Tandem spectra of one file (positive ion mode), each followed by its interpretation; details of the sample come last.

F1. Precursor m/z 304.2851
56.0502   4.6 C3H6N+
57.0706   5.6 C4H9+
58.0659   5.6 C3H8N+
60.0451   1.0
68.0501   0.5
71.0862   6.8 C5H11+
74.0607   10.1 C3H8NO+
85.1018   4.6 C6H13+
86.0606   2.6 C4H8NO+
104.0709   0.7
118.0866   3.2 C5H12NO2+
122.0815   38.1 C4H12NO3+
256.2633   2.6
258.1326   0.6
286.1812   1.1
286.2167   0.9
286.2525   0.5
286.2740   0.6
304.2844   100.0 C17H38NO3+ (precursor)
Annotation?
Composition C17H38NO3+; not identified further. (p = 0.96). tR 644 s.

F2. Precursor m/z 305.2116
67.0549   3.2 C5H7+
79.0548   2.8 C6H7+
81.0705   5.9 C6H9+
93.0704   5.4 C7H9+
105.0704   4.0 C8H9+
107.0860   8.2 C8H11+
109.0652   4.1 C7H9O+
111.0808   5.5 C7H11O+
119.0860   7.4 C9H11+
121.1013   4.5 C9H13+
122.0816   6.6
131.0858   5.6 C10H11+
133.1013   5.7 C10H13+
135.0805   10.9 C9H11O+
135.1171   2.8 C10H15+
137.0961   3.9 C9H13O+
143.0857   2.7 C11H11+
145.1012   6.9 C11H13+
147.0803   4.5 C10H11O+
147.1168   3.5 C11H15+
149.0962   9.4 C10H13O+
157.1012   3.4 C12H13+
159.1167   3.8 C12H15+
161.0962   11.4 C11H13O+
163.1119   12.0 C11H15O+
171.1171   3.1 C13H15+
175.1124   5.8 C12H15O+
177.0915   6.5 C11H13O2+
185.1325   3.3 C14H17+
189.1273   3.5 C13H17O+
245.1901   9.6 C17H25O+
255.1744   6.0 C18H23O+
273.1850   47.5 C18H25O2+
287.1636   11.8
303.3349   2.9
305.2109   100.0 C19H29O3+ (precursor)
Annotation?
Composition C19H29O3+; not identified further. (p = 1.00). tR 647 s.
Possible structures for C19H28O3 [M+H]+ (probability): CCC=CC=C1C(=O)C=CC1CCCCCCCC(=O)OC, p=0.12 | something else, p=0.88

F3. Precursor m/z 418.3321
54.0498   1.3
62.9137   1.2
73.9804   1.4
83.0861   3.8 C6H11+
85.1017   1.6 C6H13+
95.0859   1.6 C7H11+
96.0169   1.2
97.1018   2.4 C7H13+
113.0966   1.5 C7H13O+
116.1589   1.4
120.0814   1.5 C8H10N+
122.0967   28.6 C8H12N+
125.0966   3.0 C8H13O+
136.0618   21.8
136.1122   7.2 C9H14N+
150.1279   17.9 C10H16N+
159.0655   2.5
163.1124   1.7 C11H15O+
173.0358   1.1
189.1132   1.8
303.3394   3.7
400.2859   1.4
400.3217   1.5 C26H42NO2+
418.3314   100.0 C26H44NO3+ (precursor)
Best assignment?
Composition C26H44NO3+; not identified further. (p = 0.98). tR 653 s.

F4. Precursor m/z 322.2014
164.1071   4.2 C10H14NO+
182.1180   0.8
206.1174   0.8
210.1124   4.6 C11H16NO3+
258.1854   10.5 C17H24NO+
260.2009   7.4 C17H26NO+
276.1959   9.6 C17H26NO2+
283.0307   1.1
286.1802   25.4 C18H24NO2+
299.0619   11.1
303.3352   2.7
304.1908   73.3 C18H26NO3+
304.2245   0.9
304.2626   1.1
304.2817   1.1
322.2014   100.0 C18H28NO4+ (precursor)
Identity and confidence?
C18H28NO4+; most likely C18H27NO4 as [M+H]+. No structure assigned. (p = 0.98). tR 655 s.

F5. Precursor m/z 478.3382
57.0706   1.9
60.0452   20.9 C2H6NO+
61.9543   1.9
67.0549   3.4 C5H7+
71.0863   1.9
81.0705   4.3 C6H9+
83.0862   4.8 C6H11+
95.0860   6.2 C7H11+
97.0291   2.5
97.1017   3.7 C7H13+
102.0556   9.4 C4H8NO2+
109.1017   3.8 C8H13+
113.0240   3.2 C5H5O3+
141.0185   3.6 C6H5O4+
144.0660   1.9
158.0452   2.6
188.0559   3.2 C7H10NO5+
213.8125   2.0
218.0664   5.3 C8H12NO6+
220.0086   6.6
254.2842   6.5 C17H36N+
266.2842   12.1 C18H36N+
284.2949   67.6 C18H38NO+
285.7049   2.0
302.3056   45.5 C18H40NO2+
303.3336   7.7
308.2948   7.3 C20H38NO+
326.3060   19.1 C20H40NO2+
337.3291   1.9
344.3162   10.9 C20H42NO3+
367.3085   17.2
412.3057   3.4 C23H42NO5+
424.3056   5.5 C24H42NO5+
442.3165   12.6 C24H44NO6+
460.3266   27.9 C24H46NO7+
478.3378   100.0 C24H48NO8+ (precursor)
What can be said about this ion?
C24H48NO8+; most likely C24H47NO8 as [M+H]+. No structure assigned. (p = 0.95). tR 656 s.

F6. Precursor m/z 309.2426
55.0550   4.6 C4H7+
57.0342   4.2 C3H5O+
57.0706   2.7 C4H9+
67.0549   16.0 C5H7+
69.0705   12.0 C5H9+
79.0550   5.1 C6H7+
81.0705   23.6 C6H9+
83.0862   7.8 C6H11+
91.0547   3.4 C7H7+
93.0704   8.2 C7H9+
95.0861   24.4 C7H11+
97.0651   2.4 C6H9O+
97.1017   6.6 C7H13+
105.0702   4.1 C8H9+
107.0860   6.5 C8H11+
109.0652   2.5 C7H9O+
109.1016   15.1 C8H13+
111.0807   2.3 C7H11O+
119.0859   5.6 C9H11+
121.1014   7.3 C9H13+
123.0806   2.7 C8H11O+
123.1171   6.3 C9H15+
133.1013   7.6 C10H13+
135.1169   4.5 C10H15+
137.0960   2.9 C9H13O+
147.1170   5.0 C11H15+
149.1326   3.1 C11H17+
151.1119   2.4 C10H15O+
161.1325   3.6 C12H17+
175.1487   2.7 C13H19+
217.1954   5.4 C16H25+
235.2057   4.6 C16H27O+
273.1849   2.9
277.2165   6.6 C18H29O2+
291.1943   6.8
309.2423   100.0 C19H33O3+ (precursor)
Identity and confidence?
Composition C19H33O3+; not identified further. (p = 1.00). tR 658 s.

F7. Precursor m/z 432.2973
69.0708   1.7
80.0473   1.1
81.0704   1.5
83.0862   1.1
95.0863   1.8
107.0862   1.5
111.1444   1.0
115.0756   1.7
116.0710   3.3
121.1017   1.5
122.0603   2.5
125.0963   1.7
127.1119   3.0
135.1174   1.5
136.0619   100.0 C5H6N5+
136.1123   11.9 C9H14N+
150.0919   1.0
164.1436   4.0
187.0966   12.7
261.1100   2.0
265.2165   2.1
278.9973   1.0
297.2440   1.2
303.3354   10.3
317.1728   2.6
373.3220   1.9
376.1732   3.5
400.2862   1.4
432.2989   42.2 C23H38N5O3+ (precursor)
Which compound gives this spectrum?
C23H38N5O3+; most likely C23H37N5O3 as [M+H]+. No structure assigned. Class: Imidazopyrimidines. (p = 0.93). tR 660 s.
Possible structures for C23H37N5O3 [M+H]+ (probability): O=C(O)CCCCCCCCCCCCCCCCC(=O)Nc1ncnc2nc[nH]c12 (in silico), p=0.14 | 9-(6-aminopurin-9-yl)-8-oxooctadecanoic acid, CCCCCCCCCC(C(=O)CCCCCCC(=O)O)n1cnc2c(N)ncnc21, p=0.04 | 10-(6-aminopurin-9-yl)-8-oxooctadecanoic acid, CCCCCCCCC(CC(=O)CCCCCCC(=O)O)n1cnc2c(N)ncnc21, p=0.03 | something else, p=0.79

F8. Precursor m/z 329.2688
55.0550   8.1 C4H7+
57.0706   11.5 C4H9+
67.0550   25.9 C5H7+
69.0706   34.3 C5H9+
71.0862   10.9 C5H11+
79.0549   9.8 C6H7+
81.0705   39.1 C6H9+
83.0862   38.2 C6H11+
85.1019   6.9 C6H13+
93.0704   13.2 C7H9+
95.0860   34.4 C7H11+
97.0653   16.1 C6H9O+
97.1017   35.1 C7H13+
103.0394   10.4 C4H7O3+
107.0860   25.5 C8H11+
109.1016   26.2 C8H13+
111.0808   11.2 C7H11O+
111.1172   9.6 C8H15+
121.1015   83.0 C9H13+
123.1172   28.7 C9H15+
135.1169   66.2 C10H15+
137.1326   22.0 C10H17+
139.1117   5.5 C9H15O+
141.1276   7.4 C9H17O+
149.1326   35.4 C11H17+
153.1275   5.7 C10H17O+
163.1484   16.7 C12H19+
167.1433   7.4 C11H19O+
177.1637   6.2 C13H21+
219.2108   100.0 C16H27+
237.2214   89.0 C16H29O+
255.2318   9.5 C16H31O2+
269.1283   12.2
303.3370   14.4
311.2582   77.3 C19H35O3+
329.2700   28.0 C19H37O4+ (precursor)
What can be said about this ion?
C19H37O4+; most likely C19H36O4 as [M+H]+. No structure assigned. Class: Glycerolipids. (p = 0.96). tR 666 s.

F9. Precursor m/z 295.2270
57.0706   2.7 C4H9+
67.0550   4.6 C5H7+
69.0706   3.1 C5H9+
71.0863   1.9 C5H11+
79.0548   2.7 C6H7+
81.0705   6.2 C6H9+
83.0497   1.9 C5H7O+
83.0861   3.2 C6H11+
85.1017   5.8 C6H13+
91.0547   2.4 C7H7+
93.0704   5.4 C7H9+
95.0497   4.3 C6H7O+
95.0860   4.8 C7H11+
97.1016   2.1 C7H13+
99.0809   2.1 C6H11O+
105.0703   2.5 C8H9+
107.0860   4.6 C8H11+
109.1016   5.8 C8H13+
113.0966   7.5 C7H13O+
119.0858   2.9 C9H11+
121.1014   3.0 C9H13+
125.0963   2.4 C8H13O+
133.1014   3.9 C10H13+
135.1171   3.1 C10H15+
137.0961   2.1 C9H13O+
147.1171   2.7 C11H15+
151.1120   7.8 C10H15O+
161.1326   3.1 C12H17+
165.1275   14.3 C11H17O+
179.1432   2.9 C12H19O+
207.1381   2.2 C13H19O2+
217.9072   2.2
217.9202   3.0
259.2056   1.9 C18H27O+
277.2164   37.8 C18H29O2+
295.2270   100.0 C18H31O3+ (precursor)
Which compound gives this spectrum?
C18H31O3+; most likely C18H30O3 as [M+H]+. No structure assigned. (p = 0.85). tR 677 s.

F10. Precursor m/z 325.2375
55.0187   11.5 C3H3O+
55.0550   10.8 C4H7+
67.0549   17.2 C5H7+
69.0706   12.8 C5H9+
81.0705   25.9 C6H9+
83.0861   9.0 C6H11+
85.1019   7.0 C6H13+
93.0706   16.1 C7H9+
95.0860   23.3 C7H11+
97.1017   17.3 C7H13+
99.0811   6.3 C6H11O+
107.0858   15.2 C8H11+
109.1016   25.7 C8H13+
113.0965   9.7 C7H13O+
119.0858   7.0 C9H11+
121.1015   28.9 C9H13+
123.1169   16.1 C9H15+
125.0964   66.4 C8H13O+
135.0804   5.7 C9H11O+
135.1170   24.5 C10H15+
139.1118   11.1 C9H15O+
141.1274   8.9 C9H17O+
149.0965   8.2 C10H13O+
149.1324   11.6 C11H17+
153.1277   5.4 C10H17O+
155.1068   15.4 C9H15O2+
159.1171   5.4 C12H15+
163.1118   7.7 C11H15O+
205.1953   29.2 C15H25+
215.1797   11.5 C16H23+
223.2061   17.4 C15H27O+
233.1902   18.9 C16H25O+
251.2005   35.9 C16H27O2+
289.1803   6.8
303.3459   7.7
325.2366   100.0 C19H33O4+ (precursor)
Best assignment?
Composition C19H33O4+; not identified further. (p = 0.99). tR 678 s.

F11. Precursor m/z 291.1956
67.0548   2.1 C5H7+
81.0704   5.4 C6H9+
93.0704   4.1 C7H9+
95.0860   3.6 C7H11+
105.0704   2.2 C8H9+
107.0860   3.8 C8H11+
109.1015   2.6 C8H13+
119.0857   5.7 C9H11+
121.0287   6.0
121.1014   3.4 C9H13+
131.0857   3.9 C10H11+
133.1010   3.5 C10H13+
135.0805   4.5 C9H11O+
135.1168   2.3 C10H15+
143.0854   2.0 C11H11+
145.1011   4.1 C11H13+
147.0804   3.6 C10H11O+
149.0961   2.9 C10H13O+
157.1008   2.3 C12H13+
159.1169   2.4 C12H15+
161.0960   4.8 C11H13O+
163.1116   4.0 C11H15O+
171.1166   3.9 C13H15+
175.1120   3.2 C12H15O+
177.1276   1.9 C12H17O+
185.1327   3.0
193.1225   2.2 C12H17O2+
197.0595   3.4
217.1587   1.9 C15H21O+
219.8209   3.0
243.2504   1.9
245.1906   6.7 C17H25O+
255.1743   3.8 C18H23O+
263.2006   3.1
273.1850   28.9 C18H25O2+
291.1951   100.0 C18H27O3+ (precursor)
Annotation?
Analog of 1,7,7-Trimethyl-1,2,3,3a,5a,6,7,8-Octahydrocyclopenta[c]pentalene-4-Carboxylic Acid (CC1CCC2C(C(=O)O)=CC3CC(C)(C)CC132); mass difference +56.0262, +C3H4O. Formula C18H26O3, [M+H]+. The scaffold is a hypothesis. tR 679 s.

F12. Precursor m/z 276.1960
57.0708   8.0 C4H9+
84.8789   2.9
122.0091   3.0
133.1017   4.3 C10H13+
161.0962   13.0 C11H13O+
175.1117   3.5
177.1277   11.0 C12H17O+
178.1222   2.9
189.1637   3.7
199.1487   3.5
203.1070   5.0 C13H15O2+
206.1171   2.9
217.1588   22.7 C15H21O+
220.1338   9.9 C13H18NO2+
224.7692   3.4
227.9155   3.1
231.1743   4.2 C16H23O+
232.2827   3.1
233.1904   14.6 C16H25O+
234.1852   100.0 C15H24NO+
246.8369   2.8
258.2221   5.6
259.1697   8.1 C17H23O2+
276.1971   100.0 C17H26NO2+ (precursor)
What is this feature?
Composition C17H26NO2+; not identified further. (p = 0.99). tR 681 s.

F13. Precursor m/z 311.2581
55.0550   6.6 C4H7+
57.0342   6.4 C3H5O+
57.0706   5.2 C4H9+
67.0549   6.2 C5H7+
69.0706   14.6 C5H9+
71.0498   0.9 C4H7O+
71.0862   3.5 C5H11+
79.0549   1.9 C6H7+
81.0705   11.9 C6H9+
83.0861   14.6 C6H11+
85.0654   0.8 C5H9O+
85.1019   2.1 C6H13+
93.0704   4.0 C7H9+
95.0861   11.9 C7H11+
97.0653   2.7 C6H9O+
97.1017   11.2 C7H13+
107.0860   4.0 C8H11+
109.1016   5.8 C8H13+
111.0807   2.3 C7H11O+
111.1172   3.0 C8H15+
121.1015   9.0 C9H13+
123.1171   3.9 C9H15+
125.0963   1.4 C8H13O+
125.1325   0.7 C9H17+
129.0546   0.6 C6H9O3+
135.1170   8.2 C10H15+
137.1325   2.7 C10H17+
139.1119   1.7 C9H15O+
149.1327   4.2 C11H17+
153.1275   1.2 C10H17O+
163.1482   2.0 C12H19+
177.1640   1.1 C13H21+
219.2109   3.7 C16H27+
237.2214   4.0 C16H29O+
303.3456   0.6
311.2582   100.0 C19H35O3+ (precursor)
What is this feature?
Composition C19H35O3+; not identified further. Class: Glycerolipids. (p = 1.00). tR 683 s.

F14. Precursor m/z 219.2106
55.0550   0.8
57.0706   1.1
67.0549   6.7 C5H7+
69.0706   2.3 C5H9+
79.0549   5.6 C6H7+
81.0705   10.6 C6H9+
83.0861   1.9 C6H11+
91.0550   0.7
93.0704   9.9 C7H9+
95.0861   10.4 C7H11+
97.1018   1.5
107.0859   13.4 C8H11+
109.1016   5.4 C8H13+
119.0860   0.9
121.1015   42.8 C9H13+
123.1171   5.0 C9H15+
131.0857   0.7
133.1013   0.7
135.0803   0.8
135.1169   31.5 C10H15+
137.1326   6.2 C10H17+
145.1015   1.2
149.0960   0.8
149.1326   14.2 C11H17+
151.1481   1.9 C11H19+
159.1168   1.4
161.0963   0.7
163.1481   8.2 C12H19+
173.0962   0.8
173.1322   1.4
177.1277   1.1
177.1639   3.3 C13H21+
191.1430   0.8
201.1278   1.0
203.1432   3.6
219.2108   100.0 C16H27+ (precursor)
Which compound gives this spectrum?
Composition C16H27+; not identified further. Possibly formed in the source. (p = 1.00). tR 684 s.

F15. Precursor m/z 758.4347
57.0706   4.9 C4H9+
67.0550   1.5
71.0863   2.4
81.0705   2.9
83.0862   3.3
85.1018   3.8
93.0704   1.6
95.0860   5.1 C7H11+
97.1016   6.9 C7H13+
107.0860   2.7
109.1016   4.3 C8H13+
123.1170   1.5
125.0964   16.1 C8H13O+
135.0805   3.6
137.0460   3.4
153.0912   5.3 C9H13O2+
157.1226   1.9
171.1016   2.1
189.1124   14.7 C9H17O4+
203.1279   19.0 C10H19O4+
218.9431   2.7
218.9555   3.4
227.1278   12.4 C12H19O4+
239.2372   6.3 C16H31O+
257.2467   1.8
259.1542   62.1 C13H23O5+
303.3439   6.1
313.2738   100.0 C19H37O3+
483.3690   1.7
485.1676   2.7
497.3837   46.1
539.2887   4.2 C25H47O10S+
645.3669   1.5
656.0345   1.7
691.4689   1.5
758.4335   2.8 C35H68NO14S+ (precursor)
Best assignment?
C35H68NO14S+; most likely C35H64O14S as [M+NH4]+. No structure assigned. (p = 0.91). tR 685 s.

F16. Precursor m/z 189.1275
69.0343   0.7
81.0706   0.6
105.0703   1.5 C8H9+
107.0860   0.5
119.0495   7.1 C8H7O+
119.0860   2.1 C9H11+
129.0700   0.6
131.0858   0.5
133.0650   0.6
133.1014   2.6 C10H13+
143.0856   1.7 C11H11+
145.1014   3.0 C11H13+
147.0806   2.7 C10H11O+
147.1169   3.1 C11H15+
156.0935   4.9 C12H12+•
159.1170   4.2 C12H15+
161.0964   1.9 C11H13O+
161.1325   1.3 C12H17+
171.1169   25.9 C13H15+
174.1040   1.6
189.1277   100.0 C13H17O+ (precursor)
Identity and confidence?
Composition C13H17O+; not identified further. (p = 1.00). tR 687 s.

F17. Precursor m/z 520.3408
60.0817   3.1
81.0706   2.0
86.0971   11.6 C5H12N+
104.1075   56.5 C5H14NO+
121.1018   1.2
125.0001   5.1 C2H6O4P+
155.1074   1.7
184.0735   100.0 C5H15NO4P+
303.3269   1.1
303.3438   1.8
337.2746   1.9
502.3291   7.9 C26H49NO6P+
520.3371   26.3 C26H51NO7P+ (precursor)
What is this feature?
lysophosphatidylcholine; LPC 18:2; C26H50NO7P; [M+H]+. The chain is known only by its carbons and double bonds. tR 691 s.

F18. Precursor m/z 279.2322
67.0550   17.2 C5H7+
69.0706   8.2 C5H9+
71.0862   3.9 C5H11+
81.0705   27.2 C6H9+
83.0861   5.2 C6H11+
93.0705   7.8 C7H9+
95.0861   26.8 C7H11+
107.0860   9.3 C8H11+
109.0652   5.0 C7H9O+
109.1016   16.8 C8H13+
119.0858   5.1 C9H11+
121.1014   10.2 C9H13+
123.0809   4.7 C8H11O+
123.1170   13.7 C9H15+
133.1014   5.9 C10H13+
135.1169   8.6 C10H15+
137.0962   5.9 C9H13O+
137.1326   7.6 C10H17+
145.1012   6.1 C11H13+
147.1170   3.9 C11H15+
149.0964   5.1 C10H13O+
149.1328   4.5 C11H17+
151.1116   3.9 C10H15O+
159.1171   4.3
163.1119   4.7 C11H15O+
165.1275   6.0 C11H17O+
173.1322   3.9
195.1020   3.5
209.1536   3.7 C13H21O2+
219.0570   15.6
219.1383   3.5
247.1328   3.5
247.1690   5.2
261.1841   3.8
261.2222   7.3 C18H29O+
279.2320   100.0 C18H31O2+ (precursor)
Annotation?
Composition C18H31O2+; not identified further. Class: Fatty Acyls. (p = 1.00). tR 692 s.

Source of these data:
Listed for the study as a whole: Synechococcus, environmental samples
Instrument: Orbitrap QExactive HF
Preparation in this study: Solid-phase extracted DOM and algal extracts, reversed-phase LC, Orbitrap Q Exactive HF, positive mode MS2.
Sample metadata: material: algal extract
Study: DOM Interlab-LCMS 2021 - lab15
Repository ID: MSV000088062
